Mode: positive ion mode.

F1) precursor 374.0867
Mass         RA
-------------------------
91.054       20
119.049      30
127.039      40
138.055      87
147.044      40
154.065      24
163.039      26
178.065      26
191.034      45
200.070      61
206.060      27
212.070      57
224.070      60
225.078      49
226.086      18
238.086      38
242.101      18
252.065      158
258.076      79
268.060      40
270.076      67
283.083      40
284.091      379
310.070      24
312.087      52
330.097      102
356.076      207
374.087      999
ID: Composition C18H16NO8+; not identified further. (p = 0.94). Collision energy 27.5.
Assigned peaks: 374.087 precursor; 356.076 C18H14NO7+ (H2O lost); 330.097 C17H16NO6+ (CO2 lost); 312.087 C17H14NO5+ (CH2O3 lost); 310.070 C17H12NO5+ (CH2O2 + H2O lost); 284.091 C16H14NO4+ (C2H2O4 lost); 283.083 C16H13NO4+•; 270.076 C15H12NO4+; 268.060 C15H10NO4+; 258.076 C14H12NO4+; 252.065 C15H10NO3+; 238.086 C15H12NO2+; 226.086 C14H12NO2+; 225.078 C14H11NO2+•; 224.070 C14H10NO2+; 212.070 C13H10NO2+; 206.060 C14H8NO+; 200.070 C12H10NO2+; 191.034 C10H7O4+; 178.065 C13H8N+; 163.039 C9H7O3+; 154.065 C11H8N+; 147.044 C9H7O2+; 138.055 C7H8NO2+; 127.039 C6H7O3+; 119.049 C8H7O+; 91.054 C7H7+

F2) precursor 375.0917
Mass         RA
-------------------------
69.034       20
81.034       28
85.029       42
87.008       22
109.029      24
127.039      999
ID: Composition C15H19O11+; not identified further. (p = 1.00). Collision energy 27.5.
Assigned peaks: 127.039 C6H7O3+; 85.029 C4H5O2+

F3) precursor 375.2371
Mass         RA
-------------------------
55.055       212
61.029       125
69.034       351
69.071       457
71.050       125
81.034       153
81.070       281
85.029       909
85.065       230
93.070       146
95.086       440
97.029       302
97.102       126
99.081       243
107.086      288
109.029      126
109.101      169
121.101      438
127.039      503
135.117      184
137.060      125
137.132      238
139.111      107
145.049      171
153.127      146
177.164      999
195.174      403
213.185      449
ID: Composition C19H35O7+; not identified further. (p = 1.00). Collision energy 27.5.
Assigned peaks: 213.185 C13H25O2+; 195.174 C13H23O+; 177.164 C13H21+; 153.127 C10H17O+; 145.049 C6H9O4+; 139.111 C9H15O+; 137.132 C10H17+; 137.060 C8H9O2+; 135.117 C10H15+; 127.039 C6H7O3+; 121.101 C9H13+; 109.101 C8H13+; 109.029 C6H5O2+; 107.086 C8H11+; 99.081 C6H11O+; 97.102 C7H13+; 97.029 C5H5O2+; 95.086 C7H11+; 93.070 C7H9+; 85.065 C5H9O+; 85.029 C4H5O2+; 81.070 C6H9+; 81.034 C5H5O+; 71.050 C4H7O+; 69.071 C5H9+; 69.034 C4H5O+; 61.029 C2H5O2+; 55.055 C4H7+

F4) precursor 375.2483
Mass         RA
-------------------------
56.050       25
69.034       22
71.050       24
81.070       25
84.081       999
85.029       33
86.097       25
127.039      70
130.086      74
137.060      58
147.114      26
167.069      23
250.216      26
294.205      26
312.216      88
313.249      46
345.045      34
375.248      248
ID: Ion C18H35N2O6+, likely [M+H]+ of C18H34N2O6; structure open. Class: Carboxylic acids and derivatives. (p = 0.75). Collision energy 27.5.
Assigned peaks: 375.248 precursor; 313.249 C17H33N2O3+ (CH2O3 lost); 312.216 C17H30NO4+ (CH5NO2 lost); 137.060 C8H9O2+; 130.086 C6H12NO2+; 127.039 C6H7O3+; 84.081 C5H10N+

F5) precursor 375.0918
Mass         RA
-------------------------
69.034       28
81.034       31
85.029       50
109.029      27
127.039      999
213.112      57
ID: Composition C15H19O11+; not identified further. (p = 1.00). Collision energy 27.5.
Assigned peaks: 213.112 C11H17O4+; 127.039 C6H7O3+; 85.029 C4H5O2+

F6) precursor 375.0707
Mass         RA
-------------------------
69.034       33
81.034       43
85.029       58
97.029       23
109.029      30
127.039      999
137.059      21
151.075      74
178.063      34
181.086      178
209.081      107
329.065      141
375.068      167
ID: Formula only (level 4): ion C18H15O9+; adduct uncertain. Collision energy 27.5.
Assigned peaks: 375.068 precursor; 329.065 C17H13O7+ (CH2O2 lost); 127.039 C6H7O3+; 85.029 C4H5O2+; 81.034 C5H5O+

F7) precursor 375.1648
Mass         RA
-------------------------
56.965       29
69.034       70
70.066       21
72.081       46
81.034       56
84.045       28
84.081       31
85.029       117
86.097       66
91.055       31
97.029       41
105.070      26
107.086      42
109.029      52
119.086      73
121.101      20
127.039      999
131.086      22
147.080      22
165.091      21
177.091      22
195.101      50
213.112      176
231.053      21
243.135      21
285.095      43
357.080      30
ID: Ion C17H27O9+, likely [M+H]+ of C17H26O9; structure open. (p = 0.97). Collision energy 27.5.
Assigned peaks: 213.112 C11H17O4+; 195.101 C11H15O3+; 127.039 C6H7O3+; 119.086 C9H11+; 109.029 C6H5O2+; 107.086 C8H11+; 97.029 C5H5O2+; 85.029 C4H5O2+; 81.034 C5H5O+; 69.034 C4H5O+

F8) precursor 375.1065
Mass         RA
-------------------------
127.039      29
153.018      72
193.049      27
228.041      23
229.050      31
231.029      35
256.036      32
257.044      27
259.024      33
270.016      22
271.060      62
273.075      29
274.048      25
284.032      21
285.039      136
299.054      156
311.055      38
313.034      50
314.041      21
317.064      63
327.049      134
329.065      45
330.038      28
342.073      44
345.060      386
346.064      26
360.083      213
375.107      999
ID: Ion C19H19O8+, likely [M+H]+ of C19H18O8; structure open. (p = 1.00). Collision energy 27.5.
Chance of each structure for C19H18O8 [M+H]+: 17% 5,7-dihydroxy-3-(2,3,4,6-tetramethoxyphenyl)chromen-4-one, COc1cc(OC)c(-c2coc3cc(O)cc(O)c3c2=O)c(OC)c1OC; 12% COc1cc(-c2coc3cc(O)cc(O)c3c2=O)c(OC)c(OC)c1OC (in silico); 10% 5,7-dihydroxy-3-(2,3,5,6-tetramethoxyphenyl)chromen-4-one, COc1cc(OC)c(OC)c(-c2coc3cc(O)cc(O)c3c2=O)c1OC; 7% COc1cc(OC)c(OC)c(-c2c(OC)oc3cc(O)cc(O)c3c2=O)c1; 5% COc1cc(OC)c(-c2oc3cc(O)cc(O)c3c(=O)c2OC)cc1OC; 49% none of these
Assigned peaks: 375.107 precursor; 360.083 C18H16O8+•; 345.060 C17H13O8+ (C2H6 lost); 342.073 C18H14O7+•; 329.065 C17H13O7+ (C2H6O lost); 327.049 C17H11O7+ (C2H8O lost); 317.064 C16H13O7+ (C3H6O lost); 313.034 C16H9O7+ (C3H10O lost); 311.055 C17H11O6+ (C2H8O2 lost); 299.054 C16H11O6+ (C3H8O2 lost); 285.039 C15H9O6+ (C4H10O2 lost); 273.075 C15H13O5+; 271.060 C15H11O5+; 259.024 C13H7O6+; 257.044 C14H9O5+; 231.029 C12H7O5+; 229.050 C13H9O4+; 193.049 C10H9O4+; 153.018 C7H5O4+; 127.039 C6H7O3+
